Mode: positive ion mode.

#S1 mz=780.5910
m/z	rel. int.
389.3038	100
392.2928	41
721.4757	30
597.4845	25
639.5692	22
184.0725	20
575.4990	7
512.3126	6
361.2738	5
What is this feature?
The ion is C45H83NO7P+. Likely class: Glycerophospholipids. (p = 1.00). Elutes at 465 s.
Annotated peaks: 184.0725: C5H15NO4P+; 361.2738: C23H37O3+; 389.3038: C25H41O3+; 512.3126: C27H47NO6P+; 575.4990: C37H67O4+; 639.5692: C43H75O3+

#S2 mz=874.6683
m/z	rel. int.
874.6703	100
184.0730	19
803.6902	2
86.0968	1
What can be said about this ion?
Level 3: PC O-44:7 | C52H92NO7P | [M+H]+. Elutes at 465 s.
Annotated peaks: 86.0968: C5H12N+; 184.0730: C5H15NO4P+; 874.6703: precursor

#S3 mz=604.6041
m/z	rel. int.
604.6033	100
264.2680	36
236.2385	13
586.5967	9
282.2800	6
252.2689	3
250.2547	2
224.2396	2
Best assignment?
ceramide; Cer 40:1;O2; C40H79NO3; [M+H-H2O]+. Sum composition; the individual chains are not resolved. Elutes at 477 s.
Annotated peaks: 252.2689: C17H34N+; 264.2680: C18H34N+; 282.2800: C18H36NO+; 604.6033: precursor

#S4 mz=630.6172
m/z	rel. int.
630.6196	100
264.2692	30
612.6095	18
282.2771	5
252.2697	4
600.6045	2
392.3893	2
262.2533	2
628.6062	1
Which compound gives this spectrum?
Head-group and chain ions give ceramide: Cer 18:1;O2/24:1, C42H81NO3, [M+H-H2O]+. Double-bond positions are not determined. Elutes at 477 s.
Annotated peaks: 262.2533: C18H32N+; 264.2692: C18H34N+; 282.2771: C18H36NO+; 392.3893: C26H50NO+; 600.6045: C41H78NO+ (loss of CH2O); 612.6095: C42H78NO+ (loss of H2O); 630.6196: precursor

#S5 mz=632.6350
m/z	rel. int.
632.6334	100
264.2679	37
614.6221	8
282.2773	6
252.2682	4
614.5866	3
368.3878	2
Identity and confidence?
Lipid: Cer 18:1;O2/24:0 (C42H83NO3, [M+H-H2O]+). Elutes at 477 s.
Annotated peaks: 252.2682: C17H34N+; 264.2679: C18H34N+; 282.2773: C18H36NO+; 368.3878: C24H50NO+; 614.6221: C42H80NO+ (loss of H2O); 632.6334: precursor

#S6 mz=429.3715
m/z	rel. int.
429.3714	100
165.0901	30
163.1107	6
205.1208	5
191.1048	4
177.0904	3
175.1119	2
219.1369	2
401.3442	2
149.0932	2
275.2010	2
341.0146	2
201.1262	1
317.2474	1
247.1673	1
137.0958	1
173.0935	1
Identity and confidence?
The ion is C29H49O2+. Likely class: Prenol lipids. (p = 0.99). Elutes at 480 s.
Annotated peaks: 137.0958: C9H13O+; 163.1107: C11H15O+; 165.0901: C10H13O2+; 175.1119: C12H15O+; 177.0904: C11H13O2+; 201.1262: C14H17O+; 205.1208: C13H17O2+; 219.1369: C14H19O2+; 247.1673: C16H23O2+; 275.2010: C18H27O2+; 317.2474: C21H33O2+; 429.3714: precursor
Structure candidates, most likely first: Cc1c(C)c2c(c(C)c1O)C=CC(C)(CCCC(C)CCCC(C)CCCC(C)C)O2 as [M+H]+, p=12%; Tocopherylquinone, CC1=C(C)C(=O)C(CCC(C)(O)CCCC(C)CCCC(C)CCCC(C)C)=C(C)C1=O as [M+H-H2O]+, p=9%; Cc1c(C)c2c(c(C)c1O)CCC(C)(CCCC(C)CCCC(C)CCCC(C)(C)O)O2 as [M+H-H2O]+, p=4%; 13-hydroxy-alpha-tocopherol, Cc1c(C)c2c(c(C)c1O)CCC(C)(CCCC(C)CCCC(C)CCCC(C)CO)O2 as [M+H-H2O]+, p=3%; none of these, p=72%

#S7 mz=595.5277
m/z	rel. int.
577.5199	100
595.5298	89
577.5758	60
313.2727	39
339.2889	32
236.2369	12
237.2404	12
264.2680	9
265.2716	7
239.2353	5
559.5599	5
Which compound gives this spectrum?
Ion C37H71O5+, likely [M+H]+ of C37H70O5; structure open. Likely class: Glycerolipids. (p = 1.00). Elutes at 480 s.
Annotated peaks: 239.2353: C16H31O+; 313.2727: C19H37O3+; 339.2889: C21H39O3+; 577.5199: C37H69O4+ (loss of H2O); 595.5298: precursor

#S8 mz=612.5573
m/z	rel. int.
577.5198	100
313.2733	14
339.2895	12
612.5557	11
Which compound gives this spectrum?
Ion C37H74NO5+, likely [M+NH4]+ of C37H70O5; structure open. Likely class: Glycerolipids. (p = 0.97). Elutes at 482 s.
Annotated peaks: 313.2733: C19H37O3+; 339.2895: C21H39O3+; 577.5198: C37H69O4+ (loss of H2O + NH3); 612.5557: precursor

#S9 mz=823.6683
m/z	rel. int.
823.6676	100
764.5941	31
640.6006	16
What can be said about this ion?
Ion C46H93N2NaO6P+, likely [M+Na]+ of C46H93N2O6P; structure open. Likely class: Sphingolipids. (p = 0.91). Elutes at 485 s.
Annotated peaks: 764.5941: C43H84NNaO6P+ (loss of C3H9N); 823.6676: precursor

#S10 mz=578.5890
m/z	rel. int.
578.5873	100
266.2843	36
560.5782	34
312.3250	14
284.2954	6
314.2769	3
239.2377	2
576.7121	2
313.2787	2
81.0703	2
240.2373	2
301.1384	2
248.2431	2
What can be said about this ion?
The ion is C38H76NO2+. (p = 1.00). Elutes at 487 s.
Annotated peaks: 81.0703: C6H9+; 239.2377: C16H31O+; 266.2843: C18H36N+; 284.2954: C18H38NO+; 312.3250: C20H42NO+; 560.5782: C38H74NO+ (loss of H2O); 578.5873: precursor

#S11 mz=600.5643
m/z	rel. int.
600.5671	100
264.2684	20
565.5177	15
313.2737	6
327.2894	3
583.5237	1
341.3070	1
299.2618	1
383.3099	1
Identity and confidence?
No confident match or formula. Elutes at 487 s.

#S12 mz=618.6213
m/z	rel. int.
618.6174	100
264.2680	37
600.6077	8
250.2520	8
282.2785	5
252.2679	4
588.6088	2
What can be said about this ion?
The ion is C41H80NO2+. Likely class: Sphingolipids. (p = 1.00). Elutes at 490 s.
Annotated peaks: 250.2520: C17H32N+; 252.2679: C17H34N+; 264.2680: C18H34N+; 282.2785: C18H36NO+; 588.6088: C40H78NO+ (loss of CH2O); 600.6077: C41H78NO+ (loss of H2O); 618.6174: precursor

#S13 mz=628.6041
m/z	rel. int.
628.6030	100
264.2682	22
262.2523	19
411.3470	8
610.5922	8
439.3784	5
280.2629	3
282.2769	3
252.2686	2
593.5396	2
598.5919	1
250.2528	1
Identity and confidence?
Fragments are those of a ceramide. Mass fits Cer 42:3;O2, C42H79NO3, as [M+H-H2O]+. Elutes at 490 s.
Annotated peaks: 250.2528: C17H32N+; 252.2686: C17H34N+; 262.2523: C18H32N+; 264.2682: C18H34N+; 280.2629: C18H34NO+; 282.2769: C18H36NO+; 598.5919: C41H76NO+ (loss of CH2O); 610.5922: C42H76NO+ (loss of H2O); 628.6030: precursor

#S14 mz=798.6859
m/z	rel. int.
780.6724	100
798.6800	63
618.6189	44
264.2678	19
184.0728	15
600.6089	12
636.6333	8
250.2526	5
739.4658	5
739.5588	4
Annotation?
Ion C47H92NO8+, likely [M+H]+ of C47H91NO8; structure open. Likely class: Sphingolipids. (p = 0.99). Elutes at 491 s.
Annotated peaks: 184.0728: C9H12O4+•; 250.2526: C17H32N+; 264.2678: C18H34N+; 600.6089: C41H78NO+; 618.6189: C41H80NO2+; 780.6724: C47H90NO7+ (loss of H2O); 798.6800: precursor

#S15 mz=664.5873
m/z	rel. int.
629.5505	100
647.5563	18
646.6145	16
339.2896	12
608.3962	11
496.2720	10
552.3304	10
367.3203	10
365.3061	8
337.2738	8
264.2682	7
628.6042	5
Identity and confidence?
Best ion formula, uncertain: C41H78NO5+. Elutes at 492 s.
Annotated peaks: 264.2682: C18H34N+; 337.2738: C21H37O3+; 339.2896: C21H39O3+; 367.3203: C23H43O3+; 629.5505: C41H73O4+ (loss of H2O + NH3); 647.5563: C41H75O5+ (loss of NH3)

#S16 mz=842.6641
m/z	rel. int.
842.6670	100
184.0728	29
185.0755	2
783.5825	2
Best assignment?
Ion C48H93NO8P+, likely [M+H]+ of C48H92NO8P; structure open. Likely class: Glycerophospholipids. (p = 0.98). Elutes at 494 s.
Annotated peaks: 184.0728: C5H15NO4P+; 783.5825: C45H84O8P+ (loss of C3H9N); 842.6670: precursor

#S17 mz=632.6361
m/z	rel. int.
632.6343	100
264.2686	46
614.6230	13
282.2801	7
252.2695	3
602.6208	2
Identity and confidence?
The ion is C42H82NO2+. Likely class: Sphingolipids. (p = 1.00). Elutes at 499 s.
Annotated peaks: 252.2695: C17H34N+; 264.2686: C18H34N+; 282.2801: C18H36NO+; 602.6208: C41H80NO+ (loss of CH2O); 614.6230: C42H80NO+ (loss of H2O); 632.6343: precursor

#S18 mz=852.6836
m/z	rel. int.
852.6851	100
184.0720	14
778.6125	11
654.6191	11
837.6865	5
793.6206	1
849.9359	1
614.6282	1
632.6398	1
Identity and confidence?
Lipid: PC O-42:4 (C50H94NO7P, [M+H]+). Only the total of carbons and double bonds is known. Elutes at 500 s.
Annotated peaks: 184.0720: C5H15NO4P+; 654.6191: C44H80NO2+; 778.6125: C46H85NO6P+ (loss of C4H10O); 852.6851: precursor

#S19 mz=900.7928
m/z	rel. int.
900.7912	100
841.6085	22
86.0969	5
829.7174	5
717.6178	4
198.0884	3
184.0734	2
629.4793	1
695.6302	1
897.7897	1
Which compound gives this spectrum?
Unknown. Elutes at 501 s.

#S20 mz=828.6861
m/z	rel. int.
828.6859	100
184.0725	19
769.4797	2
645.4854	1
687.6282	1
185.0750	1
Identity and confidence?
ether phosphatidylcholine; PC O-40:2; C48H94NO7P; [M+H]+. Elutes at 504 s.
Annotated peaks: 184.0725: C5H15NO4P+; 645.4854: C36H70O7P+; 687.6282: C45H83O4+; 828.6859: precursor

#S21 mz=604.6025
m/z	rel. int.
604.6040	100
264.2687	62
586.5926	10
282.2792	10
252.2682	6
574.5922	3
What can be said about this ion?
ceramide; Cer 18:1;O2/22:0; C40H79NO3; [M+H-H2O]+. Elutes at 506 s.
Annotated peaks: 252.2682: C17H34N+; 264.2687: C18H34N+; 282.2792: C18H36NO+; 574.5922: C39H76NO+ (loss of CH2O); 586.5926: C40H76NO+ (loss of H2O); 604.6040: precursor

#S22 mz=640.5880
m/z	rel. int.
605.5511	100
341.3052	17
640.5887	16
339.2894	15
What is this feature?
Ion C39H78NO5+, likely [M+NH4]+ of C39H74O5; structure open. Likely class: Glycerolipids. (p = 1.00). Elutes at 511 s.
Annotated peaks: 339.2894: C21H39O3+; 341.3052: C21H41O3+; 605.5511: C39H73O4+ (loss of H2O + NH3); 640.5887: precursor

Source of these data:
Run type: pooled QC
Method: QTOF positive mode
Title: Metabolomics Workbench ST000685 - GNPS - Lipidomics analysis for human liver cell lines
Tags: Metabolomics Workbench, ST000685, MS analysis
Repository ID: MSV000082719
